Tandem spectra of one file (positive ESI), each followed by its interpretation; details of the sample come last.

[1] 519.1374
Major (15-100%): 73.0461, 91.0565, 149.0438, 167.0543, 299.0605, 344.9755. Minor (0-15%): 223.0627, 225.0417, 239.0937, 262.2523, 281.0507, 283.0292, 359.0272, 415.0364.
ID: No annotation. Retention time: 5.1 min.

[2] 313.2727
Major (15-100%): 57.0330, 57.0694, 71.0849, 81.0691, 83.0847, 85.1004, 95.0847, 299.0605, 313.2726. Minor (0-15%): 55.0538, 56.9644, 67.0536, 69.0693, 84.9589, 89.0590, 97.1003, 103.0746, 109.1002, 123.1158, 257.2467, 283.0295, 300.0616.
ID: Composition C19H37O3+; not identified further. Likely class: Glycerolipids. Estimated probability 1.00. Retention time: 5.1 min.
Peak assignments: 313.2726 precursor; 123.1158 C9H15+; 109.1002 C8H13+; 97.1003 C7H13+; 95.0847 C7H11+; 85.1004 C6H13+; 83.0847 C6H11+; 81.0691 C6H9+; 71.0849 C5H11+; 69.0693 C5H9+; 67.0536 C5H7+; 57.0694 C4H9+; 57.0330 C3H5O+; 55.0538 C4H7+

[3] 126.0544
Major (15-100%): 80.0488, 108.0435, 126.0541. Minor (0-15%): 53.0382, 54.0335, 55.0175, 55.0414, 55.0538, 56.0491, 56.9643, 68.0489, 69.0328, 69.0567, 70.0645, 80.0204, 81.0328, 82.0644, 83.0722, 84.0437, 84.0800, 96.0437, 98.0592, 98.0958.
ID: Ion C6H8NO2+, likely [M+H]+ of C6H7NO2; structure open. Estimated probability 0.89. Retention time: 5.1 min.
Peak assignments: 126.0541 precursor; 108.0435 C6H6NO+ (H2O lost); 98.0592 C5H8NO+ (CO lost); 84.0437 C4H6NO+ (C2H2O lost); 82.0644 C5H8N+ (CO2 lost); 81.0328 C5H5O+ (CH3NO lost); 80.0488 C5H6N+ (CH2O2 lost); 70.0645 C4H8N+ (C2O2 lost); 68.0489 C4H6N+ (C2H2O2 lost); 56.0491 C3H6N+ (C3H2O2 lost); 55.0538 C4H7+ (C2HNO2 lost); 53.0382 C4H5+ (C2H3NO2 lost)
Possible structures for C6H7NO2 [M+H]+ (probability): 4-Aminocatechol, Nc1ccc(O)c(O)c1 (6%); 3-aminobenzene-1,2-diol, Nc1cccc(O)c1O (3%); 4-aminobenzene-1,3-diol, Nc1ccc(O)cc1O (3%); other (88%)

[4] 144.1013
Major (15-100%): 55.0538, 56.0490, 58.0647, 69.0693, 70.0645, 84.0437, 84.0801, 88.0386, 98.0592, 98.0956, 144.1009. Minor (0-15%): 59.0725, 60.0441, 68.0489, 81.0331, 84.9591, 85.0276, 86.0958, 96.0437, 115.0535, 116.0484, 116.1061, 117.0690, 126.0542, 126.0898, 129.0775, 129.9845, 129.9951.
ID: Composition C7H14NO2+; not identified further. Estimated probability 0.99. Retention time: 5.1 min.
Peak assignments: 144.1009 precursor; 126.0898 C7H12NO+ (H2O lost); 116.1061 C6H14NO+ (CO lost); 98.0956 C6H12N+ (CH2O2 lost); 98.0592 C5H8NO+ (C2H6O lost); 96.0437 C5H6NO+ (C2H8O lost); 88.0386 C3H6NO2+ (C4H8 lost); 86.0958 C5H12N+ (C2H2O2 lost); 85.0276 C4H5O2+ (C3H9N lost); 84.0801 C5H10N+ (C2H4O2 lost); 84.0437 C4H6NO+ (C3H8O lost); 81.0331 C5H5O+ (C2H9NO lost); 70.0645 C4H8N+ (C3H6O2 lost); 69.0693 C5H9+ (C2H5NO2 lost); 68.0489 C4H6N+ (C3H8O2 lost); 60.0441 C2H6NO+ (C5H8O lost); 58.0647 C3H8N+ (C4H6O2 lost); 56.0490 C3H6N+ (C4H8O2 lost); 55.0538 C4H7+ (C3H7NO2 lost)

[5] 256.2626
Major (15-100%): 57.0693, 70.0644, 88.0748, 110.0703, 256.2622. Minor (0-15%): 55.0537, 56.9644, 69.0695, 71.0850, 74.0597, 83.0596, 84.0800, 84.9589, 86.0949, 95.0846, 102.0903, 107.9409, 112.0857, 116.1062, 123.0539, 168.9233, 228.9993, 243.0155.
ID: Ion C16H34NO+, likely [M+H]+ of C16H33NO; structure open. Estimated probability 0.97. Retention time: 5.2 min.
Peak assignments: 256.2622 precursor; 116.1062 C6H14NO+; 102.0903 C5H12NO+; 95.0846 C7H11+; 88.0748 C4H10NO+; 86.0949 C5H12N+; 84.0800 C5H10N+; 74.0597 C3H8NO+; 71.0850 C5H11+; 70.0644 C4H8N+; 69.0695 C5H9+; 57.0693 C4H9+; 55.0537 C4H7+

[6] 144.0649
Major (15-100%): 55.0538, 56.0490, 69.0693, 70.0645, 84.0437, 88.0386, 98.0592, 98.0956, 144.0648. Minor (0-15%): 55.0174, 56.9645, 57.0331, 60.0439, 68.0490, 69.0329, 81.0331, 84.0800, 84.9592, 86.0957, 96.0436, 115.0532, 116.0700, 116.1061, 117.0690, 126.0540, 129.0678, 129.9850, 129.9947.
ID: Composition C6H10NO3+; not identified further. Possibly formed in the source. Estimated probability 0.98. Retention time: 5.2 min.
Peak assignments: 144.0648 precursor; 126.0540 C6H8NO2+ (H2O lost); 116.0700 C5H10NO2+ (CO lost); 98.0592 C5H8NO+ (CH2O2 lost); 96.0436 C5H6NO+ (CH4O2 lost); 88.0386 C3H6NO2+ (C3H4O lost); 84.0437 C4H6NO+ (C2H4O2 lost); 81.0331 C5H5O+ (CH5NO2 lost); 70.0645 C4H8N+ (C2H2O3 lost); 69.0693 C5H9+ (CHNO3 lost); 69.0329 C4H5O+ (C2H5NO2 lost); 68.0490 C4H6N+ (C2H4O3 lost); 60.0439 C2H6NO+ (C4H4O2 lost); 57.0331 C3H5O+ (C3H5NO2 lost); 56.0490 C3H6N+ (C3H4O3 lost); 55.0538 C4H7+ (C2H3NO3 lost); 55.0174 C3H3O+ (C3H7NO2 lost)

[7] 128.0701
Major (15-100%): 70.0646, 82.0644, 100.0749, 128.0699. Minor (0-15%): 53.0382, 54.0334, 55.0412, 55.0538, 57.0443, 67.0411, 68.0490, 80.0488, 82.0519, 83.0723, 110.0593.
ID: Composition C6H10NO2+; not identified further. Estimated probability 0.99. Retention time: 5.2 min.
Peak assignments: 128.0699 precursor; 100.0749 C5H10NO+ (CO lost); 82.0644 C5H8N+ (CH2O2 lost); 70.0646 C4H8N+ (C2H2O2 lost); 55.0538 C4H7+ (C2H3NO2 lost)

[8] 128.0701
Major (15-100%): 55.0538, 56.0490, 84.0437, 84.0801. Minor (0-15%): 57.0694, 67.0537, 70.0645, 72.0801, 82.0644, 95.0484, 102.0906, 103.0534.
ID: Composition C6H10NO2+; not identified further. Estimated probability 0.99. Retention time: 5.2 min.
Peak assignments: 84.0801 C5H10N+ (CO2 lost); 84.0437 C4H6NO+ (C2H4O lost); 72.0801 C4H10N+ (C2O2 lost); 56.0490 C3H6N+ (C3H4O2 lost); 55.0538 C4H7+ (C2H3NO2 lost)

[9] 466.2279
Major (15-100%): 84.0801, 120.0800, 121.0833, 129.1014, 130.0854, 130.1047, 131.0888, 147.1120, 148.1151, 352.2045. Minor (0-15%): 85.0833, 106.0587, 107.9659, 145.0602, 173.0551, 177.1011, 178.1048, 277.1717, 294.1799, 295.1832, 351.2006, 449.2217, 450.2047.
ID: Ion C21H32N5O7+, likely [M+H]+ of C21H31N5O7; structure open. Likely class: Polypeptides. Estimated probability 0.99. Retention time: 5.2 min.
Peak assignments: 295.1832 C12H27N2O6+; 173.0551 C6H9N2O4+; 147.1120 C6H15N2O2+; 145.0602 C5H9N2O3+; 130.0854 C6H12NO2+; 129.1014 C6H13N2O+; 120.0800 C8H10N+; 84.0801 C5H10N+
Possible structures for C21H31N5O7 [M+H]+ (probability): NCCCCC(NC(=O)C(Cc1ccccc1)NC(=O)CNC(=O)C(N)CC(=O)O)C(=O)O (in silico) (22%); other (78%)

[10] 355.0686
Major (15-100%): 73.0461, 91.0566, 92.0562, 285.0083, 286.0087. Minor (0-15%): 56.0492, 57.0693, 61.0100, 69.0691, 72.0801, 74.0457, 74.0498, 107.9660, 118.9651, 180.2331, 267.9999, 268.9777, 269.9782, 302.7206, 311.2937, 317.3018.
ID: Unknown. Retention time: 5.2 min.

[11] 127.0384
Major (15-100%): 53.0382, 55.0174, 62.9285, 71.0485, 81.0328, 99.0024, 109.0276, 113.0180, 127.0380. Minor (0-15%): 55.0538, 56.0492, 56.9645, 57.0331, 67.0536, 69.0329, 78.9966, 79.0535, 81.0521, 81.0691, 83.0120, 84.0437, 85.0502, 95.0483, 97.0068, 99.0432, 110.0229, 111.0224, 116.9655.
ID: Composition C6H7O3+; not identified further. Estimated probability 0.99. Retention time: 5.2 min.
Peak assignments: 127.0380 precursor; 109.0276 C6H5O2+ (H2O lost); 99.0432 C5H7O2+ (CO lost); 83.0120 C4H3O2+ (C2H4O lost); 81.0328 C5H5O+ (CH2O2 lost); 71.0485 C4H7O+ (C2O2 lost); 69.0329 C4H5O+ (C2H2O2 lost); 57.0331 C3H5O+ (C3H2O2 lost); 55.0538 C4H7+ (C2O3 lost); 55.0174 C3H3O+ (C3H4O2 lost); 53.0382 C4H5+ (C2H2O3 lost)

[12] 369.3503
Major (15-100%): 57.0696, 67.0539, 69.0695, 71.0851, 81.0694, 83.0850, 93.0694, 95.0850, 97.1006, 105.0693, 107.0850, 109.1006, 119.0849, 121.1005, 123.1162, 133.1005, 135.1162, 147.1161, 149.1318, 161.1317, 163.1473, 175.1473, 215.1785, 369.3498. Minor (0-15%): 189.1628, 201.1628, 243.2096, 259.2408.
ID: Composition C27H45+; not identified further. Estimated probability 1.00. Retention time: 5.2 min.
Peak assignments: 369.3498 precursor; 259.2408 C19H31+; 243.2096 C18H27+; 215.1785 C16H23+; 201.1628 C15H21+; 189.1628 C14H21+; 175.1473 C13H19+; 163.1473 C12H19+; 161.1317 C12H17+; 149.1318 C11H17+; 147.1161 C11H15+; 135.1162 C10H15+; 133.1005 C10H13+; 123.1162 C9H15+; 121.1005 C9H13+; 119.0849 C9H11+; 109.1006 C8H13+; 107.0850 C8H11+; 105.0693 C8H9+; 97.1006 C7H13+; 95.0850 C7H11+; 93.0694 C7H9+; 83.0850 C6H11+; 81.0694 C6H9+; 71.0851 C5H11+; 69.0695 C5H9+; 67.0539 C5H7+; 57.0696 C4H9+

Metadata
Species: Homo sapiens
Mass spectrometer: Orbitrap Fusion Lumos
Preparation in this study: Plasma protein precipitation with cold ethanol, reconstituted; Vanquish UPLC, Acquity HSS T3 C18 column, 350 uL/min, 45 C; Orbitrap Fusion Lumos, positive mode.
Extract: cold ethanol protein precipitation
Material: plasma (NIST RM 8231 suite)
Group: suite 3 material B
Method: C18 HSS T3, positive mode
Project: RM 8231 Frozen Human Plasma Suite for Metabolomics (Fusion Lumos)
